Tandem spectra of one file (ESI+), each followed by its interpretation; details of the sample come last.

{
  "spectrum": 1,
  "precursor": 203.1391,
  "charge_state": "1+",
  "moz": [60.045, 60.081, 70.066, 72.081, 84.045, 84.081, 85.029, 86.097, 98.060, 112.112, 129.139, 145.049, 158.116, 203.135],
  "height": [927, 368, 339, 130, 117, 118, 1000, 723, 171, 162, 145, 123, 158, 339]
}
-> Ion formula C9H19N2O3+; adduct and structure open. Confidence 0.96. RT 30 s.
Assigned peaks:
- 60.045 C2H6NO+
- 60.081 C3H10N+
- 70.066 C4H8N+
- 72.081 C4H10N+
- 84.045 C4H6NO+
- 84.081 C5H10N+
- 85.029 C4H5O2+
- 86.097 C5H12N+
- 98.060 C5H8NO+
- 112.112 C7H14N+ loss of C2H5NO3
- 129.139 C7H17N2+ loss of C2H2O3

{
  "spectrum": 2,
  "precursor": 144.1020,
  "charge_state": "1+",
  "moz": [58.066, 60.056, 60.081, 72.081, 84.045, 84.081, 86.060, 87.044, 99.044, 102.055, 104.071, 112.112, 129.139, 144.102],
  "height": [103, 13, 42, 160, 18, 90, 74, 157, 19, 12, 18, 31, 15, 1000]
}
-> Ion formula C7H14NO2+; adduct and structure open. Confidence 0.95. RT 17 s.
Assigned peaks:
- 58.066 C3H8N+ loss of C4H6O2
- 60.081 C3H10N+ loss of C4H4O2
- 72.081 C4H10N+ loss of C3H4O2
- 84.045 C4H6NO+ loss of C3H8O
- 84.081 C5H10N+ loss of C2H4O2
- 86.060 C4H8NO+ loss of C3H6O
- 87.044 C4H7O2+ loss of C3H7N
- 99.044 C5H7O2+ loss of C2H7N
- 102.055 C4H8NO2+ loss of C3H6
- 104.071 C4H10NO2+ loss of C3H4
- 144.102 precursor

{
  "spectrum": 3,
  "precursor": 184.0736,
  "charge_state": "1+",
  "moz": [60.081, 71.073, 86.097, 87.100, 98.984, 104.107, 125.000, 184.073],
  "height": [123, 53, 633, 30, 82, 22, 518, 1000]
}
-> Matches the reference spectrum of Phosphocholine. Formula C5H15NO4P, ion [M]+, structure C[N+](C)(C)CCOP(=O)(O)O. Class: Organic nitrogen compounds / Organonitrogen compounds. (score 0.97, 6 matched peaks). RT 15 s.
Assigned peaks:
- 60.081 C3H10N+ protonated trimethylamine
- 86.097 C5H12N+ loss of H3PO4
- 98.984 H4O4P+ loss of C5H11N
- 104.107 C5H14NO+ choline
- 125.000 C2H6O4P+ loss of C3H9N
- 184.073 precursor

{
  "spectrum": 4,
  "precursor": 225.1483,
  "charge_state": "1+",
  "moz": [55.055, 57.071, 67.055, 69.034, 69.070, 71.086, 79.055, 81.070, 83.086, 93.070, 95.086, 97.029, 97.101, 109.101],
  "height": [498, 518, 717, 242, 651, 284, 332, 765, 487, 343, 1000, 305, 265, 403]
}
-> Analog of Jasmonic acid (CCC=CCC1C(=O)CCC1CC(=O)O); mass difference +14.0157, +CH2. So [M+H]+ of C13H20O3. The link is tentative. RT 5 s.
Assigned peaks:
- 55.055 C4H7+
- 57.071 C4H9+
- 67.055 C5H7+
- 69.034 C4H5O+
- 69.070 C5H9+
- 71.086 C5H11+
- 79.055 C6H7+
- 81.070 C6H9+
- 83.086 C6H11+
- 93.070 C7H9+
- 95.086 C7H11+
- 109.101 C8H13+

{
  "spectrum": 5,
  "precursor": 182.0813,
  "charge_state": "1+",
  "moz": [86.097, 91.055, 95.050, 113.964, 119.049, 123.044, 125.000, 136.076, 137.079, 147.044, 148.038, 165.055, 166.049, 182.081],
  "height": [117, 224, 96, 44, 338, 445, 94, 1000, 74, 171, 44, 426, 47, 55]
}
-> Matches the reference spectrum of Tyrosine. Formula C9H11NO3, ion [M+H]+, structure NC(Cc1ccc(O)cc1)C(=O)O. Class: Organic acids and derivatives / Carboxylic acids and derivatives. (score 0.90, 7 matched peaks). RT 30 s.
Assigned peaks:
- 91.055 C7H7+ loss of C2H5NO3
- 95.050 C6H7O+ loss of C3H5NO2
- 119.049 C8H7O+ loss of CH5NO2
- 123.044 C7H7O2+ loss of C2H5NO
- 136.076 C8H10NO+ loss of CH2O2
- 147.044 C9H7O2+ loss of H2O + NH3
- 165.055 C9H9O3+ loss of NH3
- 182.081 precursor

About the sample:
Source: Mus musculus
Acquired on: Q Exactive Plus
Sample: material: liver; strain: C3H/HeJ; method: C8 column, positive mode, Q Exactive Plus; time: 17 days after infection; health: acute Chagas disease; treatment: infected, vehicle (water)
Title: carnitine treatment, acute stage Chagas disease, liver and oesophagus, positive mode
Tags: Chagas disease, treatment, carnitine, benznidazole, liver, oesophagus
